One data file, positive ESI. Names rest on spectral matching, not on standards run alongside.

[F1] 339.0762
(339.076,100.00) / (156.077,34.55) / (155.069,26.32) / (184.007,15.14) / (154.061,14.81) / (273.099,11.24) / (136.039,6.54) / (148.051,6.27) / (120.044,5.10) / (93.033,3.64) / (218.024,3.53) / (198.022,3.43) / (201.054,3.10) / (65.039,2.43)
C13H15N4O5S+; most likely C13H14N4O5S as [M+H]+. No structure assigned. Estimated probability 1.00. Elutes at 3.5 min.
Structure candidates for C13H14N4O5S [M+H]+, most likely first: COc1cc(NS(=O)(=O)c2ccc(NC=O)cc2)nc(OC)n1, p=0.49 | COc1cc(OC)nc(NS(=O)(=O)c2ccc(NC=O)cc2)n1 (in silico), p=0.06 | none of these, p=0.45
Fragment ions: 65.039 = C5H5+ | 93.033 = C6H5O+ | 120.044 = C7H6NO+ | 136.039 = C7H6NO2+ | 148.051 = C7H6N3O+ | 154.061 = C6H8N3O2+ | 155.069 = C6H9N3O2+• | 156.077 = C6H10N3O2+ | 184.007 = C7H6NO3S+ | 198.022 = C8H8NO3S+ | 218.024 = C6H8N3O4S+ | 273.099 = C13H13N4O3+ | 339.076 = precursor

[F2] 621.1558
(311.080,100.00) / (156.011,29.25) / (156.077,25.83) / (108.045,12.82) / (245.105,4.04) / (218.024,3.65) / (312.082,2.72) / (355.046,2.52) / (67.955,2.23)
The ion is C24H29N8O8S2+. Estimated probability 0.98. Elutes at 3.6 min.
Fragment ions: 108.045 = C6H6NO+ | 156.011 = C6H6NO2S+ | 156.077 = C6H10N3O2+

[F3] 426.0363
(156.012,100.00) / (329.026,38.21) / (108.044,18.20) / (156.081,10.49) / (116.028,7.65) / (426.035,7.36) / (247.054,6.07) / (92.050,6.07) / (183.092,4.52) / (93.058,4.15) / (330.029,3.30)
C15H16N5O4S3+; most likely C15H15N5O4S3 as [M+H]+. No structure assigned. Likely class: Benzene and substituted derivatives. Estimated probability 1.00. Elutes at 3.7 min.
Structure candidates for C15H15N5O4S3 [M+H]+, most likely first: Cc1nnc(NS(=O)(=O)c2ccc(NS(=O)(=O)c3ccc(N)cc3)cc2)s1 (in silico), p=0.22 | none of these, p=0.78
Fragment ions: 92.050 = C6H6N+ | 108.044 = C6H6NO+ | 116.028 = C3H6N3S+ | 156.012 = C6H6NO2S+ | 156.081 = C11H10N+ | 247.054 = C12H11N2O2S+ | 329.026 = C10H11N5O4S2+• | 426.035 = precursor

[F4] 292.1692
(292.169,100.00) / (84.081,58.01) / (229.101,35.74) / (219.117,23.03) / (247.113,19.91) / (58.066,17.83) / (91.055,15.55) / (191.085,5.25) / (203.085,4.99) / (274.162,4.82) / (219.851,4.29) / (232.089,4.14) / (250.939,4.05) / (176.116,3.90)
C20H22NO+; most likely C20H21NO as [M+H]+. No structure assigned. Estimated probability 0.90. Elutes at 3.7 min.
Structure candidates for C20H21NO [M+H]+, most likely first: CN(C)CCC=C1c2ccccc2C2OC2c2ccccc21, p=0.24 | CN(C)CCC=C1c2ccccc2CC(=O)c2ccccc21 (in silico), p=0.14 | none of these, p=0.62
Fragment ions: 58.066 = C3H8N+ | 84.081 = C5H10N+ | 91.055 = C7H7+ | 191.085 = C15H11+ | 203.085 = C16H11+ | 219.117 = C17H15+ | 229.101 = C18H13+ | 247.113 = C18H15O+ | 292.169 = precursor

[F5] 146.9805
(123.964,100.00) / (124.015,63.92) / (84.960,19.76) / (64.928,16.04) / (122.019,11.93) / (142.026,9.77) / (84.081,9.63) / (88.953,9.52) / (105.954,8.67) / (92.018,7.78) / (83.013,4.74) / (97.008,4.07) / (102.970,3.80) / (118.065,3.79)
No confident match or formula. Elutes at 3.9 min.

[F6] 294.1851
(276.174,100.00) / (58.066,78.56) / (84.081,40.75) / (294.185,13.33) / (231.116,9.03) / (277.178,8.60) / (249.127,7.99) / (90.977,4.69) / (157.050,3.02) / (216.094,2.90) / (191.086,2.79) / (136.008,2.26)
C20H24NO+; most likely C20H23NO as [M+H]+. No structure assigned. Estimated probability 1.00. Elutes at 4.0 min.
Structure candidates for C20H23NO [M+H]+, most likely first: E-10-Hydroxyamitriptyline, CN(C)CCC=C1c2ccccc2CC(O)c2ccccc21, p=0.61 | CN(C)CCCC1(O)c2ccccc2C=Cc2ccccc21, p=0.07 | none of these, p=0.32
Fragment ions: 58.066 = C3H8N+ | 84.081 = C5H10N+ | 231.116 = C18H15+ | 249.127 = C18H17O+ | 276.174 = C20H22N+ | 294.185 = precursor

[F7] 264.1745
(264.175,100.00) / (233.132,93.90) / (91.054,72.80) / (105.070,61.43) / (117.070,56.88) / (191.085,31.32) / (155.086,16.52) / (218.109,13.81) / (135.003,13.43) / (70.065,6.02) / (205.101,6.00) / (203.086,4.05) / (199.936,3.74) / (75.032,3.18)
Level 2: Nortriptyline | C19H21N | [M+H]+ | CNCCC=C1c2ccccc2CCc2ccccc21. Elutes at 4.3 min.
Fragment ions: 91.054 = C7H7+ benzyl/tropylium | 105.070 = C8H9+ | 117.070 = C9H9+ | 155.086 = C12H11+ | 191.085 = C15H11+ | 205.101 = C16H13+ (piece *C=C1c2ccccc2CCc2ccccc21) | 218.109 = C17H14+• | 233.132 = C18H17+ | 264.175 = precursor

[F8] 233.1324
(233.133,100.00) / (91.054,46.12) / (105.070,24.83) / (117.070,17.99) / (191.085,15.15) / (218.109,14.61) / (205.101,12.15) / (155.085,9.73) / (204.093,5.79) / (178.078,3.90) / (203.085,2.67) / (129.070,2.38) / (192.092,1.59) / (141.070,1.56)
The ion is C18H17+. Estimated probability 1.00. Elutes at 4.3 min.
Fragment ions: 91.054 = C7H7+ | 105.070 = C8H9+ | 117.070 = C9H9+ | 129.070 = C10H9+ | 155.085 = C12H11+ | 191.085 = C15H11+ | 203.085 = C16H11+ | 204.093 = C16H12+• | 205.101 = C16H13+ | 218.109 = C17H14+• | 233.133 = precursor
